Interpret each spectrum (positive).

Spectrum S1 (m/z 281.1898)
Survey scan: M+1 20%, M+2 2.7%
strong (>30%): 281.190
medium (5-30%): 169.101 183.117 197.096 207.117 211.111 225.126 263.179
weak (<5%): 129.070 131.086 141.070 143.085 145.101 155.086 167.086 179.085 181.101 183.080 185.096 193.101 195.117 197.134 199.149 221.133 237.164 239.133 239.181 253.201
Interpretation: Ion formula C20H25O+; adduct and structure open. Confidence 0.97. RT 731 s. Collision energy 32.
Fragment ions: 281.190 C20H25O+ (precursor); 263.179 C20H23+ (H2O lost); 237.164 C18H21+ (C2H4O lost); 221.133 C17H17+ (C3H8O lost); 211.111 C15H15O+ (C5H10 lost); 207.117 C16H15+ (C4H10O lost); 199.149 C15H19+ (C5H6O lost); 197.134 C15H17+ (C5H8O lost); 197.096 C14H13O+ (C6H12 lost); 195.117 C15H15+ (C5H10O lost); 193.101 C15H13+ (C5H12O lost); 185.096 C13H13O+ (C7H12 lost); 183.117 C14H15+ (C6H10O lost); 183.080 C13H11O+ (C7H14 lost); 181.101 C14H13+; 179.085 C14H11+; 169.101 C13H13+; 167.086 C13H11+; 155.086 C12H11+; 145.101 C11H13+; 143.085 C11H11+; 141.070 C11H9+; 131.086 C10H11+; 129.070 C10H9+

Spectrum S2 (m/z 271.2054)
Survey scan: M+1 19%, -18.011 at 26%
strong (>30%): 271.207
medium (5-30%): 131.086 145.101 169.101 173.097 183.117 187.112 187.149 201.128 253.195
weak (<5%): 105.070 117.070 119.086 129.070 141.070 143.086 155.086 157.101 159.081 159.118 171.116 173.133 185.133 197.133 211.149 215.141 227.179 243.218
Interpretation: Ion formula C19H27O+; adduct and structure open. May be an in-source fragment. Confidence 1.00. RT 731 s. Collision energy 32.
Fragment ions: 271.207 C19H27O+ (precursor); 253.195 C19H25+ (H2O lost); 227.179 C17H23+ (C2H4O lost); 211.149 C16H19+ (C3H8O lost); 201.128 C14H17O+ (C5H10 lost); 197.133 C15H17+ (C4H10O lost); 187.112 C13H15O+ (C6H12 lost); 185.133 C14H17+ (C5H10O lost); 183.117 C14H15+ (C5H12O lost); 173.133 C13H17+ (C6H10O lost); 173.097 C12H13O+ (C7H14 lost); 171.116 C13H15+; 169.101 C13H13+; 159.118 C12H15+; 159.081 C11H11O+; 157.101 C12H13+; 155.086 C12H11+; 145.101 C11H13+; 143.086 C11H11+; 141.070 C11H9+; 131.086 C10H11+; 129.070 C10H9+; 119.086 C9H11+; 117.070 C9H9+; 105.070 C8H9+

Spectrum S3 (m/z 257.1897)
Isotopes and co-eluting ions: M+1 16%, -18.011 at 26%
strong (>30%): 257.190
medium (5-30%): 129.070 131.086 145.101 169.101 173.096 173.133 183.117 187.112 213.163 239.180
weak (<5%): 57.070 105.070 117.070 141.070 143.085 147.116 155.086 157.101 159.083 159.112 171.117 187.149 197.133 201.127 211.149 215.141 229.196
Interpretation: Ion formula C18H25O+; adduct and structure open. Confidence 1.00. RT 732 s. Collision energy 32.
Fragment ions: 257.190 C18H25O+ (precursor); 239.180 C18H23+ (H2O lost); 213.163 C16H21+ (C2H4O lost); 211.149 C16H19+ (C2H6O lost); 201.127 C14H17O+ (C4H8 lost); 197.133 C15H17+ (C3H8O lost); 187.149 C14H19+ (C4H6O lost); 187.112 C13H15O+ (C5H10 lost); 183.117 C14H15+ (C4H10O lost); 173.133 C13H17+ (C5H8O lost); 173.096 C12H13O+ (C6H12 lost); 171.117 C13H15+ (C5H10O lost); 169.101 C13H13+ (C5H12O lost); 157.101 C12H13+; 155.086 C12H11+; 147.116 C11H15+; 145.101 C11H13+; 143.085 C11H11+; 141.070 C11H9+; 131.086 C10H11+; 129.070 C10H9+; 117.070 C9H9+; 105.070 C8H9+; 57.070 C4H9+

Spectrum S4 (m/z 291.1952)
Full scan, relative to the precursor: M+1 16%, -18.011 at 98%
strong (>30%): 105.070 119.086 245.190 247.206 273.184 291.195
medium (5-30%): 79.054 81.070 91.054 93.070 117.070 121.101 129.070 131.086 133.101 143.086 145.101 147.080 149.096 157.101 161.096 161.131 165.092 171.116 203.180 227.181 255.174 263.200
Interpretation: Ion formula C18H27O3+; adduct and structure open. Confidence 1.00. RT 732 s. Collision energy 32.
Fragment ions: 291.195 C18H27O3+ (precursor); 273.184 C18H25O2+ (H2O lost); 263.200 C17H27O2+ (CO lost); 255.174 C18H23O+ (2 H2O lost); 247.206 C17H27O+ (CO2 lost); 245.190 C17H25O+ (CH2O2 lost); 227.181 C17H23+ (CH2O2 + H2O lost); 203.180 C15H23+ (C3H4O3 lost); 165.092 C10H13O2+; 161.096 C11H13O+; 157.101 C12H13+; 149.096 C10H13O+; 147.080 C10H11O+; 145.101 C11H13+; 143.086 C11H11+; 133.101 C10H13+; 131.086 C10H11+; 129.070 C10H9+; 121.101 C9H13+; 119.086 C9H11+; 117.070 C9H9+; 105.070 C8H9+; 93.070 C7H9+; 91.054 C7H7+; 81.070 C6H9+; 79.054 C6H7+

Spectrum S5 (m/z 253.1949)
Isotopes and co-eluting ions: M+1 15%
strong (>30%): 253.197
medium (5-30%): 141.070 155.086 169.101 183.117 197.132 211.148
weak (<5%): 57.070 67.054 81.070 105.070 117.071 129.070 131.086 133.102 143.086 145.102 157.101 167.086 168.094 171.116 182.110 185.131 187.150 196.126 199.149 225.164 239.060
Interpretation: Ion formula C19H25+; adduct and structure open. Confidence 0.99. RT 732 s. Collision energy 32.
Fragment ions: 253.197 C19H25+ (precursor); 225.164 C17H21+ (C2H4 lost); 211.148 C16H19+ (C3H6 lost); 199.149 C15H19+ (C4H6 lost); 197.132 C15H17+ (C4H8 lost); 183.117 C14H15+ (C5H10 lost); 171.116 C13H15+ (C6H10 lost); 169.101 C13H13+ (C6H12 lost); 167.086 C13H11+ (C6H14 lost); 157.101 C12H13+ (C7H12 lost); 155.086 C12H11+ (C7H14 lost); 145.102 C11H13+; 143.086 C11H11+; 141.070 C11H9+; 131.086 C10H11+; 129.070 C10H9+; 117.071 C9H9+; 105.070 C8H9+; 81.070 C6H9+; 67.054 C5H7+; 57.070 C4H9+

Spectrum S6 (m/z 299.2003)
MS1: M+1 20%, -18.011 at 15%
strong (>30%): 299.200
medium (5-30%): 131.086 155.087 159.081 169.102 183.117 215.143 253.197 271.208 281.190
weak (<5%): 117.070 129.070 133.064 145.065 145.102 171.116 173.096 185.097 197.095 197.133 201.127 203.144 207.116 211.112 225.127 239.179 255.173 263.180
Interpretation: Ion formula C20H27O2+; adduct and structure open. May be an in-source fragment. Confidence 1.00. RT 733 s. Collision energy 32.
Fragment ions: 299.200 C20H27O2+ (precursor); 281.190 C20H25O+ (H2O lost); 263.180 C20H23+ (2 H2O lost); 225.127 C16H17O+ (C4H10O lost); 215.143 C15H19O+ (C5H8O lost); 211.112 C15H15O+ (C5H12O lost); 203.144 C14H19O+ (C6H8O lost); 201.127 C14H17O+ (C6H10O lost); 197.133 C15H17+; 185.097 C13H13O+; 183.117 C14H15+; 173.096 C12H13O+; 171.116 C13H15+; 169.102 C13H13+; 159.081 C11H11O+; 155.087 C12H11+; 145.102 C11H13+; 145.065 C10H9O+; 133.064 C9H9O+; 131.086 C10H11+; 129.070 C10H9+; 117.070 C9H9+

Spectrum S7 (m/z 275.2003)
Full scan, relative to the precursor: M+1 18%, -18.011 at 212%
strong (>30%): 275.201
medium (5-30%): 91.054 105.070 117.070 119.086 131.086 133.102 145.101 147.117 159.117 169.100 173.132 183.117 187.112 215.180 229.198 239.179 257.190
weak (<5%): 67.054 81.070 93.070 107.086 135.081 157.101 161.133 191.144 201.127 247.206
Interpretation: Ion formula C18H27O2+; adduct and structure open. Confidence 1.00. RT 733 s. Collision energy 32.
Fragment ions: 275.201 C18H27O2+ (precursor); 257.190 C18H25O+ (H2O lost); 247.206 C17H27O+ (CO lost); 215.180 C16H23+ (C2H4O2 lost); 201.127 C14H17O+ (C4H10O lost); 191.144 C13H19O+ (C5H8O lost); 187.112 C13H15O+ (C5H12O lost); 173.132 C13H17+; 161.133 C12H17+; 159.117 C12H15+; 157.101 C12H13+; 147.117 C11H15+; 145.101 C11H13+; 135.081 C9H11O+; 133.102 C10H13+; 131.086 C10H11+; 119.086 C9H11+; 117.070 C9H9+; 107.086 C8H11+; 105.070 C8H9+; 93.070 C7H9+; 91.054 C7H7+; 81.070 C6H9+; 67.054 C5H7+

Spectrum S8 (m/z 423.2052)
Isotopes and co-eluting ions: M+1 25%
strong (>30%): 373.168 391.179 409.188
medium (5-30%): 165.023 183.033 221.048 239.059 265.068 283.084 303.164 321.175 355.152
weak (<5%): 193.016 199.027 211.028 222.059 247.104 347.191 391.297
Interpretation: No annotation. RT 735 s. Collision energy 32.

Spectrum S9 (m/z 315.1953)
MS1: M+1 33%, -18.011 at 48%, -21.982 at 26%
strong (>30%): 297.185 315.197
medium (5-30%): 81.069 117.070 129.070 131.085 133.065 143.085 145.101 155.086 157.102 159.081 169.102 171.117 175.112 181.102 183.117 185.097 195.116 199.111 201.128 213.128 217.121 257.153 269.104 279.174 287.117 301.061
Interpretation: Ion formula C20H27O3+; adduct and structure open. Confidence 1.00. RT 735 s. Collision energy 32.
Fragment ions: 315.197 C20H27O3+ (precursor); 297.185 C20H25O2+ (H2O lost); 279.174 C20H23O+ (2 H2O lost); 213.128 C15H17O+; 201.128 C14H17O+; 195.116 C15H15+; 185.097 C13H13O+; 183.117 C14H15+; 181.102 C14H13+; 175.112 C12H15O+; 171.117 C13H15+; 169.102 C13H13+; 159.081 C11H11O+; 157.102 C12H13+; 155.086 C12H11+; 145.101 C11H13+; 143.085 C11H11+; 133.065 C9H9O+; 131.085 C10H11+; 129.070 C10H9+; 117.070 C9H9+; 81.069 C6H9+

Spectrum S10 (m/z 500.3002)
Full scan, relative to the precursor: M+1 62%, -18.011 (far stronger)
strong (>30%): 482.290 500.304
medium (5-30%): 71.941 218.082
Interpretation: Ion formula C29H42NO6+; adduct and structure open. Confidence 0.90. RT 737 s. Collision energy 32.
Fragment ions: 500.304 C29H42NO6+ (precursor); 482.290 C29H40NO5+ (H2O lost); 218.082 C12H12NO3+
Possible structures for C29H41NO6 [M+H]+ (probability): CC1CC2CN3C(CCC4(C)C5(C)CC(=O)OC34CC3(C)C4CC(C)(O)CC(=O)C4CC(=O)C35)(C1)O2: 0.14; CC(C)=CCCC(C)=CCCC1(C)Oc2c(c(O)cc3c2CN(CCCC(C)C(=O)O)C3=O)CC1O: 0.06; something else: 0.80

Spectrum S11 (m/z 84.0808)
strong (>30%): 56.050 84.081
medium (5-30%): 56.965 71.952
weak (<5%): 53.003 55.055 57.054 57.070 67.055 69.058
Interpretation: Ion formula C5H10N+; adduct and structure open. Confidence 1.00. RT 737 s. Collision energy 32.
Fragment ions: 84.081 C5H10N+ (precursor); 56.050 C3H6N+ (C2H4 lost); 55.055 C4H7+ (CH3N lost)
Possible structures (probability): Prolinol, OCC1CCCN1 as [M+H-H2O]+: 0.19; piperidin-3-ol, OC1CCCNC1 as [M+H-H2O]+: 0.10; Tetrahydropyridine, C1=CNCCC1 as [M+H]+: 0.05; something else: 0.66

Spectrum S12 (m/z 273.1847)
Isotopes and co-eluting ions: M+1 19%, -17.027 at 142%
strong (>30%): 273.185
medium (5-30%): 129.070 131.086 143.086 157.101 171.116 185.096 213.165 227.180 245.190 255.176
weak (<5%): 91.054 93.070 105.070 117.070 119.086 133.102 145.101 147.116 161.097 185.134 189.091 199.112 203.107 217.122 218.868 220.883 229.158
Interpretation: Ion formula C18H25O2+; adduct and structure open. Confidence 0.99. RT 738 s. Collision energy 32.
Fragment ions: 273.185 C18H25O2+ (precursor); 245.190 C17H25O+ (CO lost); 229.158 C16H21O+ (C2H4O lost); 227.180 C17H23+ (CH2O2 lost); 217.122 C14H17O2+ (C4H8 lost); 213.165 C16H21+ (C2H4O2 lost); 203.107 C13H15O2+ (C5H10 lost); 199.112 C14H15O+ (C4H10O lost); 189.091 C12H13O2+ (C6H12 lost); 185.096 C13H13O+ (C5H12O lost); 171.116 C13H15+; 161.097 C11H13O+; 157.101 C12H13+; 147.116 C11H15+; 145.101 C11H13+; 143.086 C11H11+; 133.102 C10H13+; 131.086 C10H11+; 129.070 C10H9+; 119.086 C9H11+; 117.070 C9H9+; 105.070 C8H9+; 93.070 C7H9+; 91.054 C7H7+

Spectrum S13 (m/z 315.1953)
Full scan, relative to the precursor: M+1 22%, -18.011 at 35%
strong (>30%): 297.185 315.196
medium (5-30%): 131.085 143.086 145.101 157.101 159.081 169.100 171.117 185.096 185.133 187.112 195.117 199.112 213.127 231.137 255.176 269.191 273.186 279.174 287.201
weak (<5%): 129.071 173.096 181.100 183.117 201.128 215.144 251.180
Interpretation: Ion formula C20H27O3+; adduct and structure open. May be an in-source fragment. Confidence 1.00. RT 739 s. Collision energy 32.
Fragment ions: 315.196 C20H27O3+ (precursor); 297.185 C20H25O2+ (H2O lost); 287.201 C19H27O2+ (CO lost); 279.174 C20H23O+ (2 H2O lost); 269.191 C19H25O+ (CH2O2 lost); 251.180 C19H23+ (CH2O2 + H2O lost); 231.137 C15H19O2+ (C5H8O lost); 215.144 C15H19O+; 213.127 C15H17O+; 201.128 C14H17O+; 199.112 C14H15O+; 195.117 C15H15+; 187.112 C13H15O+; 185.133 C14H17+; 185.096 C13H13O+; 183.117 C14H15+; 181.100 C14H13+; 173.096 C12H13O+; 171.117 C13H15+; 159.081 C11H11O+; 157.101 C12H13+; 145.101 C11H13+; 143.086 C11H11+; 131.085 C10H11+; 129.071 C10H9+

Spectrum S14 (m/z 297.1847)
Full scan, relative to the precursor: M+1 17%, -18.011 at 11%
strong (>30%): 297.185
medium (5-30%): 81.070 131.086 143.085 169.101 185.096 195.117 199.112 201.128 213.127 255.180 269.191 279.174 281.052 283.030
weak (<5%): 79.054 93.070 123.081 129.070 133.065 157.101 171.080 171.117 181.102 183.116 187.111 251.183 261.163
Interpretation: Ion formula C20H25O2+; adduct and structure open. Confidence 1.00. RT 739 s. Collision energy 32.
Fragment ions: 297.185 C20H25O2+ (precursor); 279.174 C20H23O+ (H2O lost); 269.191 C19H25O+ (CO lost); 261.163 C20H21+ (2 H2O lost); 213.127 C15H17O+ (C5H8O lost); 201.128 C14H17O+ (C6H8O lost); 199.112 C14H15O+ (C6H10O lost); 195.117 C15H15+; 187.111 C13H15O+; 185.096 C13H13O+; 183.116 C14H15+; 181.102 C14H13+; 171.117 C13H15+; 171.080 C12H11O+; 169.101 C13H13+; 157.101 C12H13+; 143.085 C11H11+; 133.065 C9H9O+; 131.086 C10H11+; 129.070 C10H9+; 123.081 C8H11O+; 93.070 C7H9+; 81.070 C6H9+; 79.054 C6H7+

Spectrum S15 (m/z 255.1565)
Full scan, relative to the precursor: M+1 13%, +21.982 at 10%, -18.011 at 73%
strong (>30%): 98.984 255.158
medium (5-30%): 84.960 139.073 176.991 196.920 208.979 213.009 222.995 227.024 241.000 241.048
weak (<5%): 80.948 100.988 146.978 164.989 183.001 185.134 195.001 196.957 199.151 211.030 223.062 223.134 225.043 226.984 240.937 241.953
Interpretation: No confident match or formula. RT 741 s. Collision energy 32.

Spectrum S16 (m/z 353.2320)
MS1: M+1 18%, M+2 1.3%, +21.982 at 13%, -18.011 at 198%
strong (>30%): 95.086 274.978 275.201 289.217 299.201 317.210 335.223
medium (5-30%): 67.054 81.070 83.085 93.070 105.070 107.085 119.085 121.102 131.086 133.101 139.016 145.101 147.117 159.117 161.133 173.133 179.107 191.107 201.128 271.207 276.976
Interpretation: Likely formula C20H32O5 ([M+H]+, ion C20H33O5+). Confidence 0.82. RT 741 s. Collision energy 32.
Fragment ions: 317.210 C20H29O3+ (2 H2O lost); 299.201 C20H27O2+ (3 H2O lost); 289.217 C19H29O2+ (CH2O2 + H2O lost); 275.201 C18H27O2+ (C2H6O3 lost); 191.107 C12H15O2+; 179.107 C11H15O2+; 173.133 C13H17+; 161.133 C12H17+; 159.117 C12H15+; 147.117 C11H15+; 145.101 C11H13+; 133.101 C10H13+; 131.086 C10H11+; 121.102 C9H13+; 119.085 C9H11+; 107.085 C8H11+; 105.070 C8H9+; 95.086 C7H11+; 93.070 C7H9+; 83.085 C6H11+; 81.070 C6H9+; 67.054 C5H7+

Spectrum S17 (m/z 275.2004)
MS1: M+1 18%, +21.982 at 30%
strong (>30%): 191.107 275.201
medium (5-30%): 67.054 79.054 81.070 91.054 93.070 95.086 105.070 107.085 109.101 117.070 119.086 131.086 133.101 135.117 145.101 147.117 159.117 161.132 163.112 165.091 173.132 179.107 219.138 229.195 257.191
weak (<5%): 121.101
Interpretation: Ion formula C18H27O2+; adduct and structure open. Confidence 1.00. RT 741 s. Collision energy 32.
Fragment ions: 275.201 C18H27O2+ (precursor); 257.191 C18H25O+ (H2O lost); 229.195 C17H25+ (CH2O2 lost); 219.138 C14H19O2+ (C4H8 lost); 191.107 C12H15O2+ (C6H12 lost); 179.107 C11H15O2+ (C7H12 lost); 173.132 C13H17+; 165.091 C10H13O2+; 163.112 C11H15O+; 161.132 C12H17+; 159.117 C12H15+; 147.117 C11H15+; 145.101 C11H13+; 135.117 C10H15+; 133.101 C10H13+; 131.086 C10H11+; 121.101 C9H13+; 119.086 C9H11+; 117.070 C9H9+; 109.101 C8H13+; 107.085 C8H11+; 105.070 C8H9+; 95.086 C7H11+; 93.070 C7H9+; 91.054 C7H7+; 81.070 C6H9+; 79.054 C6H7+; 67.054 C5H7+

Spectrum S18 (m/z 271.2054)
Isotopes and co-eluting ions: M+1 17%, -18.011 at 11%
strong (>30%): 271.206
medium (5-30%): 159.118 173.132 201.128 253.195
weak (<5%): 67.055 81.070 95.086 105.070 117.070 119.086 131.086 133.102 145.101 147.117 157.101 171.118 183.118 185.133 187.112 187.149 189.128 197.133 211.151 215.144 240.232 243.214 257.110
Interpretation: Ion formula C19H27O+; adduct and structure open. Confidence 1.00. RT 742 s. Collision energy 32.
Fragment ions: 271.206 C19H27O+ (precursor); 253.195 C19H25+ (H2O lost); 215.144 C15H19O+ (C4H8 lost); 201.128 C14H17O+ (C5H10 lost); 197.133 C15H17+ (C4H10O lost); 189.128 C13H17O+ (C6H10 lost); 187.112 C13H15O+ (C6H12 lost); 185.133 C14H17+ (C5H10O lost); 173.132 C13H17+ (C6H10O lost); 159.118 C12H15+; 157.101 C12H13+; 147.117 C11H15+; 145.101 C11H13+; 133.102 C10H13+; 131.086 C10H11+; 119.086 C9H11+; 117.070 C9H9+; 105.070 C8H9+; 95.086 C7H11+; 81.070 C6H9+; 67.055 C5H7+

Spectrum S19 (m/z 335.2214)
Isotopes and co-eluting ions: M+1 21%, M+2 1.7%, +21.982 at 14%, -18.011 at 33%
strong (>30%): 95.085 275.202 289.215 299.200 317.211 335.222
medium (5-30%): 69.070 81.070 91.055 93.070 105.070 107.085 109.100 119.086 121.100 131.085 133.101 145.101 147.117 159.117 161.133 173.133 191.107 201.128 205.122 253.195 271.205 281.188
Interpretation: Ion formula C20H31O4+; adduct and structure open. Confidence 1.00. RT 742 s. Collision energy 32.
Fragment ions: 335.222 C20H31O4+ (precursor); 317.211 C20H29O3+ (H2O lost); 299.200 C20H27O2+ (2 H2O lost); 271.205 C19H27O+ (CH2O2 + H2O lost); 253.195 C19H25+ (CH6O4 lost); 205.122 C13H17O2+; 201.128 C14H17O+; 191.107 C12H15O2+; 173.133 C13H17+; 161.133 C12H17+; 159.117 C12H15+; 147.117 C11H15+; 145.101 C11H13+; 133.101 C10H13+; 131.085 C10H11+; 119.086 C9H11+; 109.100 C8H13+; 107.085 C8H11+; 105.070 C8H9+; 95.085 C7H11+; 93.070 C7H9+; 91.055 C7H7+; 81.070 C6H9+; 69.070 C5H9+

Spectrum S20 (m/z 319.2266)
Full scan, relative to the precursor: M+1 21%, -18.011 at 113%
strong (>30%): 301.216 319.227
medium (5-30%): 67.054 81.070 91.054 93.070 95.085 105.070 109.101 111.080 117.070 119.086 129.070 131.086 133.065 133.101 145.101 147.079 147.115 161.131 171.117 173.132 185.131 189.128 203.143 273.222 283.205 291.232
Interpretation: Ion formula C20H31O3+; adduct and structure open. Confidence 1.00. RT 742 s. Collision energy 32.
Fragment ions: 319.227 C20H31O3+ (precursor); 301.216 C20H29O2+ (H2O lost); 291.232 C19H31O2+ (CO lost); 283.205 C20H27O+ (2 H2O lost); 273.222 C19H29O+ (CH2O2 lost); 203.143 C14H19O+; 189.128 C13H17O+; 173.132 C13H17+; 171.117 C13H15+; 145.101 C11H13+; 133.101 C10H13+; 133.065 C9H9O+; 131.086 C10H11+; 129.070 C10H9+; 119.086 C9H11+; 117.070 C9H9+; 111.080 C7H11O+; 109.101 C8H13+; 105.070 C8H9+; 95.085 C7H11+; 93.070 C7H9+; 91.054 C7H7+; 81.070 C6H9+; 67.054 C5H7+

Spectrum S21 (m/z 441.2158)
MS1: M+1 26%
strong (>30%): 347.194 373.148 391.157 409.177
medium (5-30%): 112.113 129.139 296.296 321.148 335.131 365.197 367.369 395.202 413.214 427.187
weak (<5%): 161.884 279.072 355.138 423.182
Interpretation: Not annotated. RT 743 s. Collision energy 32.

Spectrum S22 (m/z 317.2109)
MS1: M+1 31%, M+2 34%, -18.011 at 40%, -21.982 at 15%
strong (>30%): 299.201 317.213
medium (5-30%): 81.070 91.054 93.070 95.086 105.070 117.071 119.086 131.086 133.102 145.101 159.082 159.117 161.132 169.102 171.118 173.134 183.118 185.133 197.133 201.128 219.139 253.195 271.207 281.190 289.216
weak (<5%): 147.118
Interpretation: Ion formula C20H29O3+; adduct and structure open. Confidence 1.00. RT 744 s. Collision energy 32.
Fragment ions: 317.213 C20H29O3+ (precursor); 299.201 C20H27O2+ (H2O lost); 289.216 C19H29O2+ (CO lost); 281.190 C20H25O+ (2 H2O lost); 253.195 C19H25+ (CH2O2 + H2O lost); 219.139 C14H19O2+ (C6H10O lost); 201.128 C14H17O+; 197.133 C15H17+; 185.133 C14H17+; 171.118 C13H15+; 169.102 C13H13+; 161.132 C12H17+; 159.117 C12H15+; 147.118 C11H15+; 145.101 C11H13+; 133.102 C10H13+; 131.086 C10H11+; 119.086 C9H11+; 117.071 C9H9+; 105.070 C8H9+; 95.086 C7H11+; 93.070 C7H9+; 91.054 C7H7+; 81.070 C6H9+

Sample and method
Organism or sample type: Homo sapiens
Mass spectrometer: Thermo Q Exactive HF-X Orbitrap
Clinical group: normal semen quality
Birth outcome: Not-live birth
Material: seminal plasma
Sample: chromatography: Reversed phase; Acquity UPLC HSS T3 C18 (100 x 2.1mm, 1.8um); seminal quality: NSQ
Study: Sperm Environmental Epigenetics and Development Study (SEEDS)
